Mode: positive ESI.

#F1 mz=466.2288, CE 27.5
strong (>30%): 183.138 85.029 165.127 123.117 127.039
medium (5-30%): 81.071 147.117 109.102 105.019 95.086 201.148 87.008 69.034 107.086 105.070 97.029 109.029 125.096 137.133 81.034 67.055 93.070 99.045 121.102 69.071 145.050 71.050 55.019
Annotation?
Likely formula C20H32O11 ([M+NH4]+, ion C20H36NO11+).
Fragment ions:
201.148 C11H21O3+
183.138 C11H19O2+
165.127 C11H17O+
147.117 C11H15+
145.050 C6H9O4+
137.133 C10H17+
127.039 C6H7O3+
125.096 C8H13O+
123.117 C9H15+
121.102 C9H13+
109.102 C8H13+
109.029 C6H5O2+
107.086 C8H11+
105.070 C8H9+
105.019 C3H5O4+
99.045 C5H7O2+
97.029 C5H5O2+
95.086 C7H11+
93.070 C7H9+
87.008 C3H3O3+
85.029 C4H5O2+
81.071 C6H9+
81.034 C5H5O+
71.050 C4H7O+
69.071 C5H9+
69.034 C4H5O+
67.055 C5H7+
55.019 C3H3O+

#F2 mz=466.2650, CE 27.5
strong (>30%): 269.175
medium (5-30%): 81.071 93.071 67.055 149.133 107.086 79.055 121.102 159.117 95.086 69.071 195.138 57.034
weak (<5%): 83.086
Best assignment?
Likely formula C21H36O10 ([M+NH4]+, ion C21H40NO10+).
Fragment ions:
269.175 C15H25O4+
195.138 C12H19O2+
159.117 C12H15+
149.133 C11H17+
121.102 C9H13+
107.086 C8H11+
95.086 C7H11+
93.071 C7H9+
83.086 C6H11+
81.071 C6H9+
79.055 C6H7+
69.071 C5H9+
67.055 C5H7+
57.034 C3H5O+

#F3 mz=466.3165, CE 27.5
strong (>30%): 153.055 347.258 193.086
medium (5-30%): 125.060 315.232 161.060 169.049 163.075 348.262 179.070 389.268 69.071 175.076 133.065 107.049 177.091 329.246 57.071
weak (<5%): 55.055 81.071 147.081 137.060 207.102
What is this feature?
Likely formula C26H40O6 ([M+NH4]+, ion C26H44NO6+).
Fragment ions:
389.268 C24H37O4+ (loss of C2H7NO2)
347.258 C22H35O3+
315.232 C21H31O2+
207.102 C12H15O3+
193.086 C11H13O3+
179.070 C10H11O3+
177.091 C11H13O2+
175.076 C11H11O2+
169.049 C8H9O4+
163.075 C10H11O2+
161.060 C10H9O2+
153.055 C8H9O3+
147.081 C10H11O+
137.060 C8H9O2+
133.065 C9H9O+
125.060 C7H9O2+
107.049 C7H7O+
81.071 C6H9+
69.071 C5H9+
57.071 C4H9+
55.055 C4H7+

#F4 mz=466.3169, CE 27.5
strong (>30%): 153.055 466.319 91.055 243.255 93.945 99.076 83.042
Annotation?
Not annotated.

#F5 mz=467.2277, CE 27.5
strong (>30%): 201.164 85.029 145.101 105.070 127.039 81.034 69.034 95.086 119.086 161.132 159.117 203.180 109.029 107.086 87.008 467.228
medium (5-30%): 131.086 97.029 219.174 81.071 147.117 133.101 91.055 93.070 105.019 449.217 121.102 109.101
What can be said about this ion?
Composition C24H35O9+; not identified further.
Fragment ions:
467.228 precursor
449.217 C24H33O8+ (loss of H2O)
219.174 C15H23O+
203.180 C15H23+
201.164 C15H21+
161.132 C12H17+
159.117 C12H15+
147.117 C11H15+
145.101 C11H13+
133.101 C10H13+
131.086 C10H11+
127.039 C6H7O3+
121.102 C9H13+
119.086 C9H11+
109.101 C8H13+
109.029 C6H5O2+
107.086 C8H11+
105.070 C8H9+
105.019 C3H5O4+
97.029 C5H5O2+
95.086 C7H11+
93.070 C7H9+
91.055 C7H7+
87.008 C3H3O3+
85.029 C4H5O2+
81.071 C6H9+
81.034 C5H5O+
69.034 C4H5O+

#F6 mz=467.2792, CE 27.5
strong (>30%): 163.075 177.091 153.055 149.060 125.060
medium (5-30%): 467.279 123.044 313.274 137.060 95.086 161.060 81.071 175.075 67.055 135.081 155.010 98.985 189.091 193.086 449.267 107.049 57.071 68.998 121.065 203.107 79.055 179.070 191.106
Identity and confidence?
Composition C29H39O5+; not identified further.
Fragment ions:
467.279 precursor
449.267 C29H37O4+ (loss of H2O)
203.107 C13H15O2+
193.086 C11H13O3+
191.106 C12H15O2+
189.091 C12H13O2+
179.070 C10H11O3+
177.091 C11H13O2+
175.075 C11H11O2+
163.075 C10H11O2+
161.060 C10H9O2+
153.055 C8H9O3+
149.060 C9H9O2+
137.060 C8H9O2+
135.081 C9H11O+
125.060 C7H9O2+
123.044 C7H7O2+
121.065 C8H9O+
107.049 C7H7O+
95.086 C7H11+
81.071 C6H9+
79.055 C6H7+
68.998 C3HO2+
67.055 C5H7+
57.071 C4H9+

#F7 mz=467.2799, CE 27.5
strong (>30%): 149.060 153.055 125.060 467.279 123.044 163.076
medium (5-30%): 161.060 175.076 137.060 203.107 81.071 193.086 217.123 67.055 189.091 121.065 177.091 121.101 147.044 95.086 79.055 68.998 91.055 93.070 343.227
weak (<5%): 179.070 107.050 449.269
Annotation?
Composition C29H39O5+; not identified further.
Fragment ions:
467.279 precursor
449.269 C29H37O4+ (loss of H2O)
343.227 C22H31O3+
217.123 C14H17O2+
203.107 C13H15O2+
193.086 C11H13O3+
189.091 C12H13O2+
179.070 C10H11O3+
177.091 C11H13O2+
175.076 C11H11O2+
163.076 C10H11O2+
161.060 C10H9O2+
153.055 C8H9O3+
149.060 C9H9O2+
147.044 C9H7O2+
137.060 C8H9O2+
125.060 C7H9O2+
123.044 C7H7O2+
121.101 C9H13+
121.065 C8H9O+
107.050 C7H7O+
95.086 C7H11+
93.070 C7H9+
91.055 C7H7+
81.071 C6H9+
79.055 C6H7+
68.998 C3HO2+
67.055 C5H7+

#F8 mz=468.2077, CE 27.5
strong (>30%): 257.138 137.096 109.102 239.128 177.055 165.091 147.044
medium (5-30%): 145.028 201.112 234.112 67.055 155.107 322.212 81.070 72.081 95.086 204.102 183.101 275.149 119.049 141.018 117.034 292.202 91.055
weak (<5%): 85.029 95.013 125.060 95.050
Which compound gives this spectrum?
Likely formula C19H30O12 ([M+NH4]+, ion C19H34NO12+). Class: Fatty Acyls.
Fragment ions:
275.149 C13H23O6+
257.138 C13H21O5+
239.128 C13H19O4+
234.112 C13H16NO3+
204.102 C12H14NO2+
201.112 C10H17O4+
183.101 C10H15O3+
177.055 C10H9O3+
165.091 C10H13O2+
155.107 C9H15O2+
147.044 C9H7O2+
145.028 C9H5O2+
141.018 C6H5O4+
137.096 C9H13O+
125.060 C7H9O2+
119.049 C8H7O+
117.034 C8H5O+
109.102 C8H13+
95.086 C7H11+
95.050 C6H7O+
95.013 C5H3O2+
91.055 C7H7+
85.029 C4H5O2+
81.070 C6H9+
67.055 C5H7+

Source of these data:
Species named by the depositors: Ardisia japonica
Mass spectrometer: Q Exactive
Dataset: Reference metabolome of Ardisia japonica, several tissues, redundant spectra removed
